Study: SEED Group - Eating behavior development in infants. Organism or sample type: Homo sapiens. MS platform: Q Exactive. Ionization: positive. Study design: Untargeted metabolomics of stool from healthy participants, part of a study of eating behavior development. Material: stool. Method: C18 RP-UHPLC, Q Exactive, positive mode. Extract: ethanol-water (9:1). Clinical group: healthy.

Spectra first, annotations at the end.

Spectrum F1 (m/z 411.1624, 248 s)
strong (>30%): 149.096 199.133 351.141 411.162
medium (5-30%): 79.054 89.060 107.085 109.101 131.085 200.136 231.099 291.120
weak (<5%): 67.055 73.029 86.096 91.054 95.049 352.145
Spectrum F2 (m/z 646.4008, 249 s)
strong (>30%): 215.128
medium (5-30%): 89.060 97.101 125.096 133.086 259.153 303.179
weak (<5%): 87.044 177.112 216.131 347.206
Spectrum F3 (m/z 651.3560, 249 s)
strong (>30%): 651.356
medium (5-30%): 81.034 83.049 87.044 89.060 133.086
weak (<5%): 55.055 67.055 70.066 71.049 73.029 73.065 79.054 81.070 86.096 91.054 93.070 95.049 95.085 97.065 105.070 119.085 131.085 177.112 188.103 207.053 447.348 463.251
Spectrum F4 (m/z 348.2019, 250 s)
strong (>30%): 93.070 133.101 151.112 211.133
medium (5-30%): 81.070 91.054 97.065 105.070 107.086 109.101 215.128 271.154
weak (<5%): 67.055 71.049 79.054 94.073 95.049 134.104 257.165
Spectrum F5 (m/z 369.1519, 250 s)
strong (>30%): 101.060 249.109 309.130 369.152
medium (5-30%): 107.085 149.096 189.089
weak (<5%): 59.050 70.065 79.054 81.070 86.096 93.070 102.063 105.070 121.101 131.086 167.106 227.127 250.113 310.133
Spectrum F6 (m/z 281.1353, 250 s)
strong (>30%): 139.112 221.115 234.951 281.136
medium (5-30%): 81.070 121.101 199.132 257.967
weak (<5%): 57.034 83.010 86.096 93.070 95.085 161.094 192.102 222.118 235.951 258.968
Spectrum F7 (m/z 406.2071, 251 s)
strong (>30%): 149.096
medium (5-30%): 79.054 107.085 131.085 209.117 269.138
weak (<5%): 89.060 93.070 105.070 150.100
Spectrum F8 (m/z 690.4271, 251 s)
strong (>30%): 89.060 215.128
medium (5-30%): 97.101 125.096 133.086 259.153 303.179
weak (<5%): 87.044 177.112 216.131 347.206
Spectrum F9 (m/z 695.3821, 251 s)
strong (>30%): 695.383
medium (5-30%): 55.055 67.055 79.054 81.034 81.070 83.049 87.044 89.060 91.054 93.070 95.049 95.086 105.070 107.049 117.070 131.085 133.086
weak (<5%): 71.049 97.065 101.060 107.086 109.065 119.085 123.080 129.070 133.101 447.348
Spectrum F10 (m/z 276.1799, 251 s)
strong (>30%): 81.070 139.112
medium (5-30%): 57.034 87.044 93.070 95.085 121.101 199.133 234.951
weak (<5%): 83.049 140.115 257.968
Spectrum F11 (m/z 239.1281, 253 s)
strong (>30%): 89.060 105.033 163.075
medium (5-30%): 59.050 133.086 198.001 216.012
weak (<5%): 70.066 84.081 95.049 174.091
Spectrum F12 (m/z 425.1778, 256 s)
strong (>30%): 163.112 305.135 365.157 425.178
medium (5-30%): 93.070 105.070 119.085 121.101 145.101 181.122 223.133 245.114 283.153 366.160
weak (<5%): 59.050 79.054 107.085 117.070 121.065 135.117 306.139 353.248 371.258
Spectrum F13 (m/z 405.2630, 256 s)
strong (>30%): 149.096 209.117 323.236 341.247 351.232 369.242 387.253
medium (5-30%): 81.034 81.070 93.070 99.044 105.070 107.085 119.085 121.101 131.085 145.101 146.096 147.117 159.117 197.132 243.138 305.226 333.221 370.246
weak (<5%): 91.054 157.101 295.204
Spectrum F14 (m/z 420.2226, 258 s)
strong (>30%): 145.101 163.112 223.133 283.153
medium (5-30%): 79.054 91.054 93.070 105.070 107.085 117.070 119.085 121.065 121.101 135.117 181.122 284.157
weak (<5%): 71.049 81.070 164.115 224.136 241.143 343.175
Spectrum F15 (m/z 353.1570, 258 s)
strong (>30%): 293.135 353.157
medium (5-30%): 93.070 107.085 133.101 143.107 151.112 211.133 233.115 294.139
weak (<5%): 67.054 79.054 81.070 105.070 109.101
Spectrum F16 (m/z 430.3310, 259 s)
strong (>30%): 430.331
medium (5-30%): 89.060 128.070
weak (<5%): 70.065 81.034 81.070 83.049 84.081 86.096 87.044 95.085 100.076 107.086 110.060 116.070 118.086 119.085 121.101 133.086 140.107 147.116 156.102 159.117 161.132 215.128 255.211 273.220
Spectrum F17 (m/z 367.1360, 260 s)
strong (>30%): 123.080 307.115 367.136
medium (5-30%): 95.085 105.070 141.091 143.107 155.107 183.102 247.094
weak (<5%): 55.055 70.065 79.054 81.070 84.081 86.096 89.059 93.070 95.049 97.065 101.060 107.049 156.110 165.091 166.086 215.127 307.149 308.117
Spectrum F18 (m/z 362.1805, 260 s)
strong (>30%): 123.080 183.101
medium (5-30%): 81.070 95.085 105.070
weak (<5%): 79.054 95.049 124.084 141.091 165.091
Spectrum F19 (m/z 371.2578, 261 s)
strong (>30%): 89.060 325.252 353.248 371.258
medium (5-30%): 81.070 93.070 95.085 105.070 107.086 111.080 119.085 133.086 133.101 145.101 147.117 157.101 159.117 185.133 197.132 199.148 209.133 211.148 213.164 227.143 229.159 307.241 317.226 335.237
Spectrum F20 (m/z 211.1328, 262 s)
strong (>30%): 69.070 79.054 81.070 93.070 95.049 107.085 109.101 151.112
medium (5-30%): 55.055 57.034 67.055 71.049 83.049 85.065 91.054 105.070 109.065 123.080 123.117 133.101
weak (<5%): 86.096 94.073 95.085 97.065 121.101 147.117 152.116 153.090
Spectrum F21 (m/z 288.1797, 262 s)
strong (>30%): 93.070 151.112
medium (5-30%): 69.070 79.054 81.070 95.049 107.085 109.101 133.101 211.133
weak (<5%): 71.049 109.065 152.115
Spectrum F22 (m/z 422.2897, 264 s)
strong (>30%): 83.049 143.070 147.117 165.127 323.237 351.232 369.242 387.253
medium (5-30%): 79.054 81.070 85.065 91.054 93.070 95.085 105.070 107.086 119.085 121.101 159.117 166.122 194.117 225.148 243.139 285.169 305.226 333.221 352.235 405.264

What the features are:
F1 (411.1624): Likely formula C18H28O9 ([M+Na]+, ion C18H28NaO9+).
Possible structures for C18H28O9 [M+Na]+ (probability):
- CC(=O)OCC(OC(C)=O)C1(C)CCC(C(C)(COC(C)=O)OC(C)=O)O1, p=9%
- CC(=O)OCC(C)C(OC(C)=O)C1OC(OC(C)=O)CC(OC(C)=O)C1C, p=3%
- none of these, p=88%
Peak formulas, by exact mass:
- 67.055: C5H7+
- 73.029: C3H5O2+
- 79.054: C6H7+
- 89.060: C4H9O2+
- 95.049: C6H7O+
- 107.085: C8H11+
- 109.101: C8H13+
- 131.085: C10H11+
- 149.096: C10H13O+
- 199.133: C11H19O3+
- 231.099: C12H16NaO3+
- 291.120: C14H20NaO5+
- 351.141: C16H24NaO7+
- 411.162: precursor
F2 (646.4008): Likely formula C29H56O14 ([M+NH4]+, ion C29H60NO14+).
Possible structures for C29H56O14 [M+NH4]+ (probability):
- O=C(O)CCCCCCCC(=O)OCCOCCOCCOCCOCCOCCOCCOCCOCCOCCO (in silico), p=16%
- none of these, p=84%
Peak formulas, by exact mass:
- 89.060: C4H9O2+
- 97.101: C7H13+
- 125.096: C8H13O+
- 215.128: C11H19O4+
- 259.153: C13H23O5+
- 303.179: C15H27O6+
- 347.206: C17H31O7+
F3 (651.3560): Likely formula C29H56O14 ([M+Na]+, ion C29H56NaO14+). This ion alone may not settle the call. Confidence 0.92.
Peak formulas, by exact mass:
- 55.055: C4H7+
- 67.055: C5H7+
- 71.049: C4H7O+
- 73.029: C3H5O2+
- 73.065: C4H9O+
- 79.054: C6H7+
- 81.034: C5H5O+
- 81.070: C6H9+
- 83.049: C5H7O+
- 87.044: C4H7O2+
- 89.060: C4H9O2+
- 91.054: C7H7+
- 93.070: C7H9+
- 95.049: C6H7O+
- 95.085: C7H11+
- 97.065: C6H9O+
- 105.070: C8H9+
- 119.085: C9H11+
- 131.085: C10H11+
- 177.112: C8H17O4+
- 447.348: C28H47O4+
- 463.251: C20H40NaO10+
- 651.356: precursor
F4 (348.2019): Likely formula C16H26O7 ([M+NH4]+, ion C16H30NO7+). Confidence 1.00.
Peak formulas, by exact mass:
- 67.055: C5H7+
- 79.054: C6H7+
- 81.070: C6H9+
- 91.054: C7H7+
- 93.070: C7H9+
- 97.065: C6H9O+
- 105.070: C8H9+
- 107.086: C8H11+
- 109.101: C8H13+
- 151.112: C10H15O+
- 211.133: C12H19O3+
- 215.128: C11H19O4+
- 271.154: C14H23O5+
F5 (369.1519): Likely formula C16H26O8 ([M+Na]+, ion C16H26NaO8+). Confidence 0.97.
Peak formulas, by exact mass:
- 59.050: C3H7O+
- 79.054: C6H7+
- 93.070: C7H9+
- 101.060: C5H9O2+
- 105.070: C8H9+
- 107.085: C8H11+
- 121.101: C9H13+
- 131.086: C10H11+
- 149.096: C10H13O+
- 167.106: C10H15O2+
- 189.089: C10H14NaO2+
- 227.127: C12H19O4+
- 249.109: C12H18NaO4+
- 309.130: C14H22NaO6+
- 369.152: precursor
F6 (281.1353): Likely formula C13H22O5 ([M+Na]+, ion C13H22NaO5+). This ion alone may not settle the call. Confidence 0.91.
Peak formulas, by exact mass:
- 81.070: C6H9+
- 83.010: C2H4NaO2+
- 95.085: C7H11+
- 121.101: C9H13+
- 139.112: C9H15O+
- 199.132: C11H19O3+
- 221.115: C11H18NaO3+
- 281.136: precursor
F7 (406.2071): Likely formula C18H28O9 ([M+NH4]+, ion C18H32NO9+).
Possible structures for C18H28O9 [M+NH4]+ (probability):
- CC(=O)OCC(OC(C)=O)C1(C)CCC(C(C)(COC(C)=O)OC(C)=O)O1, p=11%
- none of these, p=89%
Peak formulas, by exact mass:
- 79.054: C6H7+
- 107.085: C8H11+
- 131.085: C10H11+
- 149.096: C10H13O+
- 209.117: C12H17O3+
- 269.138: C14H21O5+
F8 (690.4271): Likely formula C31H60O15 ([M+NH4]+, ion C31H64NO15+).
Possible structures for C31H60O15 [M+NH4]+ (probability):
- O=C(O)CCCCCCCC(=O)OCCOCCOCCOCCOCCOCCOCCOCCOCCOCCOCCO (in silico), p=20%
- none of these, p=80%
Peak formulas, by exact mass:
- 89.060: C4H9O2+
- 97.101: C7H13+
- 125.096: C8H13O+
- 215.128: C11H19O4+
- 259.153: C13H23O5+
- 303.179: C15H27O6+
F9 (695.3821): Likely formula C31H60O15 ([M+Na]+, ion C31H60NaO15+). This ion alone may not settle the call.
Peak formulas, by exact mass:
- 55.055: C4H7+
- 67.055: C5H7+
- 71.049: C4H7O+
- 79.054: C6H7+
- 81.034: C5H5O+
- 81.070: C6H9+
- 83.049: C5H7O+
- 87.044: C4H7O2+
- 89.060: C4H9O2+
- 91.054: C7H7+
- 93.070: C7H9+
- 95.049: C6H7O+
- 95.086: C7H11+
- 97.065: C6H9O+
- 101.060: C5H9O2+
- 105.070: C8H9+
- 107.049: C7H7O+
- 107.086: C8H11+
- 109.065: C7H9O+
- 117.070: C9H9+
- 119.085: C9H11+
- 123.080: C8H11O+
- 129.070: C10H9+
- 131.085: C10H11+
- 447.348: C28H47O4+
- 695.383: precursor
F10 (276.1799): Likely formula C13H22O5 ([M+NH4]+, ion C13H26NO5+). Likely class: Carboxylic acids and derivatives. Confidence 0.98.
Possible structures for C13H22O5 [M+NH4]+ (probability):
- (6-acetyloxy-3,4,5-trimethyloxan-2-yl)methyl acetate, CC(=O)OCC1OC(OC(C)=O)C(C)C(C)C1C, p=7%
- (5-acetyloxy-3,4,6-trimethyloxan-2-yl)methyl acetate, CC(=O)OCC1OC(C)C(OC(C)=O)C(C)C1C, p=3%
- none of these, p=90%
Peak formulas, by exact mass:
- 57.034: C3H5O+
- 81.070: C6H9+
- 87.044: C4H7O2+
- 93.070: C7H9+
- 95.085: C7H11+
- 121.101: C9H13+
- 139.112: C9H15O+
- 199.133: C11H19O3+
F11 (239.1281): Likely formula C13H18O4 ([M+H]+, ion C13H19O4+). Likely class: Benzene and substituted derivatives. Confidence 0.97.
Peak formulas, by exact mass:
- 59.050: C3H7O+
- 89.060: C4H9O2+
- 105.033: C7H5O+
- 163.075: C10H11O2+
F12 (425.1778): Likely formula C19H30O9 ([M+Na]+, ion C19H30NaO9+).
Possible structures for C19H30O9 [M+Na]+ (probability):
- CCC(OC(C)=O)C(C)C1OC(OC(C)=O)(C(=O)OC)CC(OC(C)=O)C1C, p=7%
- CC(=O)OCC(OC(C)=O)C(OC(C)=O)C1OC(C)(C)CC(OC(C)=O)C1C, p=5%
- CCC(OC(C)=O)C(OC(C)=O)C1OC(C)(C(=O)OC)CC(OC(C)=O)C1C, p=4%
- CCC(OC(C)=O)C(OC(C)=O)C1OC(OC(C)=O)(C(=O)OC)CC(C)C1C, p=4%
- none of these, p=80%
Peak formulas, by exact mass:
- 59.050: C3H7O+
- 93.070: C7H9+
- 105.070: C8H9+
- 119.085: C9H11+
- 121.101: C9H13+
- 135.117: C10H15+
- 145.101: C11H13+
- 163.112: C11H15O+
- 181.122: C11H17O2+
- 223.133: C13H19O3+
- 245.114: C13H18NaO3+
- 283.153: C15H23O5+
- 305.135: C15H22NaO5+
- 365.157: C17H26NaO7+
- 425.178: precursor
F13 (405.2630): C24H36O5, [M+H]+: 3a-7,12-diketo-cholanic-acid or an isomer (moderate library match). CC(CCC(=O)O)C1CCC2C3C(=O)CC4CC(O)CCC4(C)C3CC(=O)C12C. Compound class: Steroids and steroid derivatives.
Peak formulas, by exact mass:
- 93.070: C7H9+
- 105.070: C8H9+
- 107.085: C8H11+
- 119.085: C9H11+
- 121.101: C9H13+
- 131.085: C10H11+
- 145.101: C11H13+
- 147.117: C11H15+
- 149.096: C10H13O+
- 157.101: C12H13+
- 159.117: C12H15+
- 197.132: C15H17+
- 243.138: C16H19O2+
- 305.226: C23H29+
- 323.236: C23H31O+
- 333.221: C24H29O+
- 341.247: C23H33O2+
- 351.232: C24H31O2+
- 369.242: C24H33O3+
- 387.253: C24H35O4+
F14 (420.2226): Likely formula C19H30O9 ([M+NH4]+, ion C19H34NO9+).
Possible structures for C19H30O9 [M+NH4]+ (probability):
- CC(=O)OCC(OC(C)=O)C(OC(C)=O)C1OC(C)(C)CC(OC(C)=O)C1C, p=7%
- CCC(OC(C)=O)C(C)C1OC(OC(C)=O)(C(=O)OC)CC(OC(C)=O)C1C, p=3%
- none of these, p=90%
Peak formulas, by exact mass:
- 71.049: C4H7O+
- 79.054: C6H7+
- 81.070: C6H9+
- 91.054: C7H7+
- 93.070: C7H9+
- 105.070: C8H9+
- 107.085: C8H11+
- 117.070: C9H9+
- 119.085: C9H11+
- 121.065: C8H9O+
- 121.101: C9H13+
- 135.117: C10H15+
- 145.101: C11H13+
- 163.112: C11H15O+
- 181.122: C11H17O2+
- 223.133: C13H19O3+
- 283.153: C15H23O5+
F15 (353.1570): Likely formula C16H26O7 ([M+Na]+, ion C16H26NaO7+).
Peak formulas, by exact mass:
- 93.070: C7H9+
- 107.085: C8H11+
- 143.107: C8H15O2+
- 151.112: C10H15O+
- 211.133: C12H19O3+
- 233.115: C12H18NaO3+
- 293.135: C14H22NaO5+
- 353.157: precursor
F16 (430.3310): Likely formula C27H43NO3 ([M+H]+, ion C27H44NO3+).
Peak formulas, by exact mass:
- 70.065: C4H8N+
- 81.034: C5H5O+
- 81.070: C6H9+
- 84.081: C5H10N+
- 86.096: C5H12N+
- 87.044: C4H7O2+
- 95.085: C7H11+
- 100.076: C5H10NO+
- 107.086: C8H11+
- 110.060: C6H8NO+
- 116.070: C5H10NO2+
- 118.086: C5H12NO2+
- 119.085: C9H11+
- 128.070: C6H10NO2+
- 140.107: C8H14NO+
- 147.116: C11H15+
- 156.102: C8H14NO2+
- 161.132: C12H17+
- 255.211: C19H27+
- 273.220: C19H29O+
- 430.331: precursor
F17 (367.1360): Likely formula C16H24O8 ([M+Na]+, ion C16H24NaO8+). Likely class: Carboxylic acids and derivatives. Confidence 0.98.
Possible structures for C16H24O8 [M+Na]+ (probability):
- CC(=O)OC1C(C)C(C)C(OC(C)=O)C(OC(C)=O)C1OC(C)=O, p=25%
- [(2R,3S)-2,3,5-triacetyloxyoct-7-enyl] acetate, C=CCC(CC(OC(C)=O)C(COC(C)=O)OC(C)=O)OC(C)=O, p=6%
- (2,3,4-triacetyloxy-5-methylcyclohexyl)methyl acetate, CC(=O)OCC1CC(C)C(OC(C)=O)C(OC(C)=O)C1OC(C)=O, p=5%
- [(1R,2S,5R,6S)-2,5,6-triacetyloxycyclooctyl] acetate, CC(=O)OC1CCC(OC(C)=O)C(OC(C)=O)CCC1OC(C)=O, p=4%
- none of these, p=60%
Peak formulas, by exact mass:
- 79.054: C6H7+
- 81.070: C6H9+
- 89.059: C4H9O2+
- 95.049: C6H7O+
- 95.085: C7H11+
- 101.060: C5H9O2+
- 105.070: C8H9+
- 107.049: C7H7O+
- 123.080: C8H11O+
- 141.091: C8H13O2+
- 143.107: C8H15O2+
- 155.107: C9H15O2+
- 165.091: C10H13O2+
- 183.102: C10H15O3+
- 247.094: C12H16NaO4+
- 307.115: C14H20NaO6+
- 367.136: precursor
F18 (362.1805): Likely formula C16H24O8 ([M+NH4]+, ion C16H28NO8+). Likely class: Carboxylic acids and derivatives.
Peak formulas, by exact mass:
- 79.054: C6H7+
- 81.070: C6H9+
- 95.049: C6H7O+
- 95.085: C7H11+
- 105.070: C8H9+
- 123.080: C8H11O+
- 141.091: C8H13O2+
- 165.091: C10H13O2+
- 183.101: C10H15O3+
F19 (371.2578): Ion formula C24H35O3+; adduct and structure open. Likely class: Steroids and steroid derivatives. Confidence 1.00.
Possible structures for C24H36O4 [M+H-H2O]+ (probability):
- 3,12-Diketocholanic acid, CC(CCC(=O)O)C1CCC2C3CCC4CC(=O)CCC4(C)C3CC(=O)C12C, p=25%
- none of these, p=75%
Peak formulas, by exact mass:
- 81.070: C6H9+
- 93.070: C7H9+
- 95.085: C7H11+
- 105.070: C8H9+
- 107.086: C8H11+
- 111.080: C7H11O+
- 119.085: C9H11+
- 145.101: C11H13+
- 147.117: C11H15+
- 157.101: C12H13+
- 159.117: C12H15+
- 185.133: C14H17+
- 197.132: C15H17+
- 199.148: C15H19+
- 209.133: C16H17+
- 211.148: C16H19+
- 213.164: C16H21+
- 227.143: C16H19O+
- 229.159: C16H21O+
- 307.241: C23H31+
- 317.226: C24H29+
- 325.252: C23H33O+
- 335.237: C24H31O+
- 353.248: C24H33O2+
- 371.258: precursor
F20 (211.1328): Ion formula C12H19O3+; adduct and structure open. Confidence 1.00.
Peak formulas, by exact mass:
- 55.055: C4H7+
- 57.034: C3H5O+
- 67.055: C5H7+
- 69.070: C5H9+
- 71.049: C4H7O+
- 79.054: C6H7+
- 81.070: C6H9+
- 83.049: C5H7O+
- 85.065: C5H9O+
- 91.054: C7H7+
- 93.070: C7H9+
- 95.049: C6H7O+
- 95.085: C7H11+
- 97.065: C6H9O+
- 105.070: C8H9+
- 107.085: C8H11+
- 109.065: C7H9O+
- 109.101: C8H13+
- 123.080: C8H11O+
- 123.117: C9H15+
- 151.112: C10H15O+
F21 (288.1797): Likely formula C14H22O5 ([M+NH4]+, ion C14H26NO5+). Confidence 0.95.
Peak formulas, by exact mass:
- 69.070: C5H9+
- 71.049: C4H7O+
- 79.054: C6H7+
- 81.070: C6H9+
- 93.070: C7H9+
- 95.049: C6H7O+
- 107.085: C8H11+
- 109.101: C8H13+
- 151.112: C10H15O+
- 211.133: C12H19O3+
F22 (422.2897): Ion formula C24H40NO5+; adduct and structure open. Likely class: Steroids and steroid derivatives. Confidence 1.00.
Peak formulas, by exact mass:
- 79.054: C6H7+
- 81.070: C6H9+
- 83.049: C5H7O+
- 85.065: C5H9O+
- 91.054: C7H7+
- 93.070: C7H9+
- 95.085: C7H11+
- 105.070: C8H9+
- 107.086: C8H11+
- 119.085: C9H11+
- 121.101: C9H13+
- 143.070: C7H11O3+
- 147.117: C11H15+
- 159.117: C12H15+
- 165.127: C11H17O+
- 166.122: C10H16NO+
- 194.117: C11H16NO2+
- 225.148: C13H21O3+
- 285.169: C15H25O5+
- 305.226: C23H29+
- 323.237: C23H31O+
- 333.221: C24H29O+
- 351.232: C24H31O2+
- 369.242: C24H33O3+
- 387.253: C24H35O4+
- 405.264: C24H37O5+
